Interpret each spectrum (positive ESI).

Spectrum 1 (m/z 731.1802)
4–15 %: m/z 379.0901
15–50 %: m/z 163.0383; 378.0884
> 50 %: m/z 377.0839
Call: Composition C32H36NaO18+; not identified further. Likely class: Organooxygen compounds. Retention 2.2 min.

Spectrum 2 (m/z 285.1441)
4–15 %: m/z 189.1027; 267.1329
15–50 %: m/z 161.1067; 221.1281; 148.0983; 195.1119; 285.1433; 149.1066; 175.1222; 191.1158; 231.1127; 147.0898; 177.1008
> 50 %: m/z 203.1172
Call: Assigned ions: 221.1281 C12H17N2O2+, 203.1172 C12H15N2O+, 161.1067 C10H13N2+. Ion C13H21N2O5+, likely [M+H]+ of C13H20N2O5; structure open. Retention 1.6 min.

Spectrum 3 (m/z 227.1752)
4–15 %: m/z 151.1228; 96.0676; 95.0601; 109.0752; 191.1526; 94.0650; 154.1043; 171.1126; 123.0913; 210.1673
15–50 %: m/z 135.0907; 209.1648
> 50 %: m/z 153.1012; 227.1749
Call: Main product ions: 209.1648 C12H21N2O+, 153.1012 C8H13N2O+, 151.1228 C9H15N2+. Ion C12H23N2O2+, likely [M+H]+ of C12H22N2O2; structure open. Likely class: Azoles. Retention 1.1 min.

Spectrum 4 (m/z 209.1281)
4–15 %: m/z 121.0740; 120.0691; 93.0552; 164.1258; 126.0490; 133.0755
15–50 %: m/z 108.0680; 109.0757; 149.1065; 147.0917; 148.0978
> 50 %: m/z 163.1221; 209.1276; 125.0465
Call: Fragment formulas: 163.1221 C10H15N2+, 149.1065 C9H13N2+, 121.0740 C7H9N2+, 109.0757 C6H9N2+. Composition C11H17N2O2+; not identified further. Likely class: Carboxylic acids and derivatives. Retention 1.7 min.

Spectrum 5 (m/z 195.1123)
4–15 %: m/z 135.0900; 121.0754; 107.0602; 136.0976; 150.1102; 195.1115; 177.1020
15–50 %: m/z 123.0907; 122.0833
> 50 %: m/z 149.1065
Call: Fragments: 149.1065 C9H13N2+, 123.0907 C7H11N2+, 121.0754 C7H9N2+, 107.0602 C6H7N2+. Ion C10H15N2O2+, likely [M+H]+ of C10H14N2O2; structure open. Retention 2.8 min.
Candidates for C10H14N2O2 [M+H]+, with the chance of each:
0.10 4-(5,6-dimethylpyrazin-2-yl)butanoic acid, Cc1ncc(CCCC(=O)O)nc1C
0.07 Cc1cnc(C)c(CCCC(=O)O)n1 (in silico)
0.04 Cc1cnc(CCCC(=O)O)c(C)n1 (in silico)
0.79 other

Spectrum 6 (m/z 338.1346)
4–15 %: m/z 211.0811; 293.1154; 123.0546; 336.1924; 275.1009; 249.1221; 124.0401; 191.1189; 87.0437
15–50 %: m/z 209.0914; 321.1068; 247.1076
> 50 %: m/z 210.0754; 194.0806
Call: Assigned ions: 321.1068 C15H17N2O6+, 247.1076 C13H15N2O3+, 210.0754 C10H12NO4+, 209.0914 C10H13N2O3+, 194.0806 C10H12NO3+, 123.0546 C6H7N2O+. Composition C15H20N3O6+; not identified further. Retention 1.3 min.

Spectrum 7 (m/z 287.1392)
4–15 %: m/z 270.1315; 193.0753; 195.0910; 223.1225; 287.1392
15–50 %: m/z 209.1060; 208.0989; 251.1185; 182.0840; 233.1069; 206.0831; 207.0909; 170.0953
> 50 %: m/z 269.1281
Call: Ion C16H19N2O3+, likely [M+H]+ of C16H18N2O3; structure open. Likely class: Harmala alkaloids. Retention 2.7 min.
Candidates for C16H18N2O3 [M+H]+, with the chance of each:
0.07 5-(9H-pyrido[3,4-b]indol-1-yl)pentane-1,2,5-triol, OCC(O)CCC(O)c1nccc2c1[nH]c1ccccc12 (in silico)
0.05 CC(C(O)CO)C(O)c1nccc2c1[nH]c1ccccc12 (in silico)
0.03 OCC(O)C(O)CCc1nccc2c1[nH]c1ccccc12 (in silico)
0.85 other

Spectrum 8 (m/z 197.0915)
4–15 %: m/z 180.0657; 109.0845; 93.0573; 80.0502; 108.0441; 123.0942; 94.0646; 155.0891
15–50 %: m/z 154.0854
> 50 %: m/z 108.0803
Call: Main product ions: 180.0657 C9H10NO3+, 154.0854 C8H12NO2+, 108.0803 C7H10N+. Ion C9H13N2O3+, likely [M+H]+ of C9H12N2O3; structure open. Retention 1.9 min.

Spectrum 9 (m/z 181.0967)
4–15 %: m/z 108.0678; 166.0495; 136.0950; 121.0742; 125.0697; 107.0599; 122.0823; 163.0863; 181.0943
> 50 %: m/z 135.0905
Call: Fragments: 163.0863 C9H11N2O+, 125.0697 C6H9N2O+, 121.0742 C7H9N2+, 107.0599 C6H7N2+. Composition C9H13N2O2+; not identified further. Retention 2.4 min.

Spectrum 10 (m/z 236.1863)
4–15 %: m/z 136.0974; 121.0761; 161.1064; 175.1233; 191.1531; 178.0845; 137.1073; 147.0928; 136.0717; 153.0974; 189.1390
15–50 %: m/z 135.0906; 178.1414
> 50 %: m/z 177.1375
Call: Main product ions: 177.1375 C11H17N2+, 121.0761 C7H9N2+. Ion C12H22N5+, likely [M+H]+ of C12H21N5; structure open. Retention 2.8 min.

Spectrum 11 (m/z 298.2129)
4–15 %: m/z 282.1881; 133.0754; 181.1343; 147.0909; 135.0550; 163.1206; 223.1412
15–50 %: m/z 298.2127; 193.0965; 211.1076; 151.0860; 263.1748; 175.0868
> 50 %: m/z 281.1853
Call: Fragment formulas: 281.1853 C15H25N2O3+, 211.1076 C10H15N2O3+. Composition C15H28N3O3+; not identified further. Retention 2.1 min.

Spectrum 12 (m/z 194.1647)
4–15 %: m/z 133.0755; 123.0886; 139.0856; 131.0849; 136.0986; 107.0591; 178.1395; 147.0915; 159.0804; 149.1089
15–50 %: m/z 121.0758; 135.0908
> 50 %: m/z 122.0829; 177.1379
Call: Main product ions: 177.1379 C11H17N2+, 121.0758 C7H9N2+. Ion C11H20N3+, likely [M+H]+ of C11H19N3; structure open. Retention 1.4 min.

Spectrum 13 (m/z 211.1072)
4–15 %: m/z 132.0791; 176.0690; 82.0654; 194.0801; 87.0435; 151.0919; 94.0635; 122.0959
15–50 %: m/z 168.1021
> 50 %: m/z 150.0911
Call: Main product ions: 168.1021 C9H14NO2+, 150.0911 C9H12NO+, 132.0791 C9H10N+. Ion C10H15N2O3+, likely [M+H]+ of C10H14N2O3; structure open. Retention 2.5 min.

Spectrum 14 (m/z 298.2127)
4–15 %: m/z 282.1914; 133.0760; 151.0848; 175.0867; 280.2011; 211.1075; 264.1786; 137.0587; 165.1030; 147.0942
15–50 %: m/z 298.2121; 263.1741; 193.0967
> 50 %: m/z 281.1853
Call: Assigned ions: 281.1853 C15H25N2O3+, 263.1741 C15H23N2O2+, 133.0760 C8H9N2+. Formula C15H27N3O3 ([M+H]+), rings plus double bonds: 4. No structure assigned. Retention 2.2 min.

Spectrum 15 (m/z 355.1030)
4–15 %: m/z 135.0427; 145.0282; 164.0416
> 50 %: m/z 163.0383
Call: Characteristic ions: 163.0383 caffeoyl acylium. C16H18O9, seen as [M+H]+. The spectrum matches Chlorogenic Acid, O=C(C=Cc1ccc(O)c(O)c1)OC1CC(O)(C(=O)O)CC(O)C1O (MSI level 2). The spectrum does not separate it from Cryptochlorogenic acid (O=C(C=Cc1ccc(O)c(O)c1)OC1C(O)CC(O)(C(=O)O)CC1O). Retention 2.0 min.

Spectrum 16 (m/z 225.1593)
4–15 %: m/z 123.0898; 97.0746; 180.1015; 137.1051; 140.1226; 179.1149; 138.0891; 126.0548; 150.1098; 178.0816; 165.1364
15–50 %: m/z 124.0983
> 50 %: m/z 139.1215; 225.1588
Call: Ion C12H21N2O2+, likely [M+H]+ of C12H20N2O2; structure open. Retention 1.6 min.

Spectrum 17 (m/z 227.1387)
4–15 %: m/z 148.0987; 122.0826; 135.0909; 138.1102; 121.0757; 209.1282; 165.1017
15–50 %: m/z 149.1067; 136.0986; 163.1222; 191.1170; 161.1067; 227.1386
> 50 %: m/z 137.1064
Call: Fragments: 191.1170 C11H15N2O+, 163.1222 C10H15N2+, 149.1067 C9H13N2+, 137.1064 C8H13N2+. Ion C11H19N2O3+, likely [M+H]+ of C11H18N2O3; structure open. Likely class: Diazines. Retention 1.8 min.

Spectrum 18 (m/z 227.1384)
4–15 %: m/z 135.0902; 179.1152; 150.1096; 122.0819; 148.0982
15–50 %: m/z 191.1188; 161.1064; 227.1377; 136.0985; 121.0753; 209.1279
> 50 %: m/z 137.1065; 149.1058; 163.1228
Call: Assigned ions: 149.1058 C9H13N2+, 137.1065 C8H13N2+. Ion C11H19N2O3+, likely [M+H]+ of C11H18N2O3; structure open. Likely class: Diazines. Retention 1.8 min.

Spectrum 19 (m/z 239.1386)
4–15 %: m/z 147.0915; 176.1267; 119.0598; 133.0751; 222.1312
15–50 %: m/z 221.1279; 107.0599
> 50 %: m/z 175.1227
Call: Assigned ions: 221.1279 C12H17N2O2+, 175.1227 C11H15N2+, 119.0598 C7H7N2+, 107.0599 C6H7N2+. Ion C12H19N2O3+, likely [M+H]+ of C12H18N2O3; structure open. Retention 2.4 min.

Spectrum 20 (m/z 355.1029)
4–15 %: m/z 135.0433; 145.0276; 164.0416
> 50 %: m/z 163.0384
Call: Marker ions: 163.0384 caffeoyl acylium. [M+H]+ of Chlorogenic Acid (C16H18O9); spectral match. O=C(C=Cc1ccc(O)c(O)c1)OC1CC(O)(C(=O)O)CC(O)C1O The spectrum does not separate it from Cryptochlorogenic acid (O=C(C=Cc1ccc(O)c(O)c1)OC1C(O)CC(O)(C(=O)O)CC1O). Retention 2.0 min.

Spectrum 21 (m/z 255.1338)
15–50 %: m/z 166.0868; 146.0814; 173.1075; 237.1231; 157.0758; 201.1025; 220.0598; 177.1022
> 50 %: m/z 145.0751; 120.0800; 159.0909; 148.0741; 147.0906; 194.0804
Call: Fragments: 145.0751 C9H9N2+, 120.0800 C8H10N+. Ion C12H19N2O4+, likely [M+H]+ of C12H18N2O4; structure open. Retention 1.1 min.

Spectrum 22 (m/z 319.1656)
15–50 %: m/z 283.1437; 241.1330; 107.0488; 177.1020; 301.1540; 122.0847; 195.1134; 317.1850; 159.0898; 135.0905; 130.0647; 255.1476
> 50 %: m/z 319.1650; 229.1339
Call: Peaks explained: 283.1437 C17H19N2O2+, 241.1330 C15H17N2O+, 229.1339 C14H17N2O+. Ion C17H23N2O4+, likely [M+H]+ of C17H22N2O4; structure open. Retention 3.1 min.

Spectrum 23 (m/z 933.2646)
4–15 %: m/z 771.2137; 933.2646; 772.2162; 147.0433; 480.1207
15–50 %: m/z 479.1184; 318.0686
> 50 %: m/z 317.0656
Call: C43H49O23, seen as [M]+. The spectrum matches Petunidin-3-coumaroyl rutinoside-5-glucoside, COc1cc(-c2[o+]c3cc(O)cc(OC4OC(CO)C(O)C(O)C4O)c3cc2OC2OC(COC3OC(C)C(OC(=O)C=Cc4ccc(O)cc4)C(O)C3O)C(O)C(O)C2O)cc(O)c1O (MSI level 2). A positional isomer or stereoisomer could give the same spectrum. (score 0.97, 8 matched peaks). Retention 3.1 min.

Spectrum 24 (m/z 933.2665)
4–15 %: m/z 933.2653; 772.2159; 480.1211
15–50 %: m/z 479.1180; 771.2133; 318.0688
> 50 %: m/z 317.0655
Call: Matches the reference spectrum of Petunidin-3-coumaroyl rutinoside-5-glucoside. Formula C43H49O23, ion [M]+, structure COc1cc(-c2[o+]c3cc(O)cc(OC4OC(CO)C(O)C(O)C4O)c3cc2OC2OC(COC3OC(C)C(OC(=O)C=Cc4ccc(O)cc4)C(O)C3O)C(O)C(O)C2O)cc(O)c1O. Isomers are not excluded. Belongs to Phenylpropanoids and polyketides / Flavonoids. Retention 3.1 min.

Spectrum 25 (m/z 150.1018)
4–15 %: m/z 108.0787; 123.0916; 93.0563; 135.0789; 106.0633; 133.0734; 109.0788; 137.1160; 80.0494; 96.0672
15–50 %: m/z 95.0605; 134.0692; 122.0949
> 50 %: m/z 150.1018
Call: Assigned ions: 134.0692 C7H8N3+, 95.0605 C5H7N2+. Composition C8H12N3+; not identified further. Retention 1.3 min.

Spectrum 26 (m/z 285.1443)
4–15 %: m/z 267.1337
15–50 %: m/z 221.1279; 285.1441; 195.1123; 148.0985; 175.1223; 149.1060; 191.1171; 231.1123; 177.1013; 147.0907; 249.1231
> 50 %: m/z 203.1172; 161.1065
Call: Ion C13H21N2O5+, likely [M+H]+ of C13H20N2O5; structure open. Retention 1.6 min.

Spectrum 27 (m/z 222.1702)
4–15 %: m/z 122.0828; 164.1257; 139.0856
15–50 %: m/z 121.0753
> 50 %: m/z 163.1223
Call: Assigned ions: 163.1223 C10H15N2+, 121.0753 C7H9N2+. Ion C11H20N5+, likely [M+H]+ of C11H19N5; structure open. Likely class: Diazines. Retention 1.9 min.

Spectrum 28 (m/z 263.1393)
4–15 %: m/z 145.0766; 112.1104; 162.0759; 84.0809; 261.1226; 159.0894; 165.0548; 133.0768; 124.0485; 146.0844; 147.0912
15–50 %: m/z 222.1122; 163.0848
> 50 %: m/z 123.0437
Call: Fragment formulas: 222.1122 C12H16NO3+, 163.0848 C9H11N2O+, 145.0766 C9H9N2+, 123.0437 C7H7O2+, 112.1104 C7H14N+, 84.0809 C5H10N+. Ion formula probably C14H19N2O3+. Retention 1.7 min.

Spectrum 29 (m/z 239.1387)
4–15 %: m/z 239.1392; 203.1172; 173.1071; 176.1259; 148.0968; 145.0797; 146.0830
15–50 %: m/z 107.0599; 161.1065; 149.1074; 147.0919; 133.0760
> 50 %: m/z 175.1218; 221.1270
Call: Fragments: 221.1270 C12H17N2O2+, 175.1218 C11H15N2+, 107.0599 C6H7N2+. Ion C12H19N2O3+, likely [M+H]+ of C12H18N2O3; structure open. Retention 2.4 min.

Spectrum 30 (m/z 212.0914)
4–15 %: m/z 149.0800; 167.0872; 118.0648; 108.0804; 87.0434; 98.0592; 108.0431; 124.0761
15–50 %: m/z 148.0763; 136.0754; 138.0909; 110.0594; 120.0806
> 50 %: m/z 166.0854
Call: Assigned ions: 166.0854 C9H12NO2+, 148.0763 C9H10NO+. Ion C10H14NO4+, likely [M+H]+ of C10H13NO4; structure open. Retention 2.4 min.
Candidates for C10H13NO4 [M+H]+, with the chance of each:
0.33 4-[2-formyl-5-(hydroxymethyl)pyrrol-1-yl]butanoic acid, O=Cc1ccc(CO)n1CCCC(=O)O
0.04 2-[2-formyl-5-(hydroxymethyl)pyrrol-1-yl]butanoic acid, CCC(C(=O)O)n1c(C=O)ccc1CO
0.63 other

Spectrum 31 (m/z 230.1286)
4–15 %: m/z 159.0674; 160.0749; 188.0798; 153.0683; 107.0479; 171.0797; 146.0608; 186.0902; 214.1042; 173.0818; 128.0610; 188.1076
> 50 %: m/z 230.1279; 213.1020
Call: Fragment formulas: 213.1020 C13H13N2O+, 188.0798 C10H10N3O+, 160.0749 C10H10NO+, 153.0683 C12H9+. Ion C13H16N3O+, likely [M+H]+ of C13H15N3O; structure open. Retention 2.7 min.

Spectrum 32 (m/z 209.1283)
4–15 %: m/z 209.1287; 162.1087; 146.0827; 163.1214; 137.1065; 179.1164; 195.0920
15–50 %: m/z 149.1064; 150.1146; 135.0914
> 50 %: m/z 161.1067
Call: Fragment formulas: 179.1164 C10H15N2O+, 163.1214 C10H15N2+, 161.1067 C10H13N2+, 149.1064 C9H13N2+, 137.1065 C8H13N2+. Composition C11H17N2O2+; not identified further. Retention 2.9 min.

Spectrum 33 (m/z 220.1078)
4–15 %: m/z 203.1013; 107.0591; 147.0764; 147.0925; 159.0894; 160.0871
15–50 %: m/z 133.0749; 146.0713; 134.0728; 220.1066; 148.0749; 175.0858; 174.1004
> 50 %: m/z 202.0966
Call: Assigned ions: 202.0966 C11H12N3O+, 133.0749 C8H9N2+. Ion C11H14N3O2+, likely [M+H]+ of C11H13N3O2; structure open. Retention 1.4 min.

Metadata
Source: Solanum tuberosum
Acquired on: maXis
Preparation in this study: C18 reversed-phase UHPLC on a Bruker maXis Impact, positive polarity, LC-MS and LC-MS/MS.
This injection: method: C18 RP-UHPLC, positive mode, maXis Impact
Data set: Food potato 2018
Accession: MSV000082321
